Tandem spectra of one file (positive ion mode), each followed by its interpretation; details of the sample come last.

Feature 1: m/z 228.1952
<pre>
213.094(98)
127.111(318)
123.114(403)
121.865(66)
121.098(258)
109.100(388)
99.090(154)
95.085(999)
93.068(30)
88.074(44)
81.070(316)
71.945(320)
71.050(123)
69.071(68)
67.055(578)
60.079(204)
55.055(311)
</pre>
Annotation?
Composition C13H26NO2+; not identified further. tR 0.4 min.
Peak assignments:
m/z 127.111 C8H15O+ loss of C5H11NO
m/z 109.100 C8H13+ loss of C5H13NO2
m/z 95.085 C7H11+ loss of C6H15NO2
m/z 81.070 C6H9+ loss of C7H17NO2
m/z 71.050 C4H7O+ loss of C9H19NO
m/z 67.055 C5H7+ loss of C8H19NO2
m/z 60.079 C3H10N+ loss of C10H16O2
m/z 55.055 C4H7+ loss of C9H19NO2

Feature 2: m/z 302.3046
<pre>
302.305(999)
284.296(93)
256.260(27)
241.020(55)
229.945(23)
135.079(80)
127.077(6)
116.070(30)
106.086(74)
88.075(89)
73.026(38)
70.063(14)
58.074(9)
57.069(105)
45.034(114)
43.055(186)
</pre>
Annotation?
Composition C18H40NO2+; not identified further. Likely class: Fatty Acyls. tR 0.5 min.
Peak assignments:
m/z 302.305 precursor
m/z 284.296 C18H38NO+ loss of H2O
m/z 106.086 C4H12NO2+ loss of C14H28
m/z 88.075 C4H10NO+
m/z 57.069 C4H9+
m/z 45.034 C2H5O+
m/z 43.055 C3H7+
Chance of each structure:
stearic acid, CCCCCCCCCCCCCCCCCC(=O)O as [M+NH4]+, p=0.30
2,2'-(Tetradecylimino)diethanol, CCCCCCCCCCCCCCN(CCO)CCO as [M+H]+, p=0.05
something else, p=0.65

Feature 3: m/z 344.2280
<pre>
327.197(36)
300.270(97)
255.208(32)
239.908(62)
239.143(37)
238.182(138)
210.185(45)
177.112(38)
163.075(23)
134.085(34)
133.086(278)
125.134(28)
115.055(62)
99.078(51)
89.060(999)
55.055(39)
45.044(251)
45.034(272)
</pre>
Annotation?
Best structure, with high confidence: heptaethylene glycol, OCCOCCOCCOCCOCCOCCOCCO (C14H30O8, [M+NH4]+). Likely class: Organooxygen compounds. tR 0.5 min.
Peak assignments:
m/z 210.185 C13H24NO+ loss of CH10O7
m/z 133.086 C6H13O3+
m/z 115.055 C9H7+
m/z 89.060 C4H9O2+
m/z 45.034 C2H5O+
Chance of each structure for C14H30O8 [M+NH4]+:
heptaethylene glycol, OCCOCCOCCOCCOCCOCCOCCO, p=0.94
something else, p=0.06

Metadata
Organism or sample type: Homo sapiens
MS platform: 6545 Q-TOF LC/MS
Sample: dose: 10 uL injection
Study: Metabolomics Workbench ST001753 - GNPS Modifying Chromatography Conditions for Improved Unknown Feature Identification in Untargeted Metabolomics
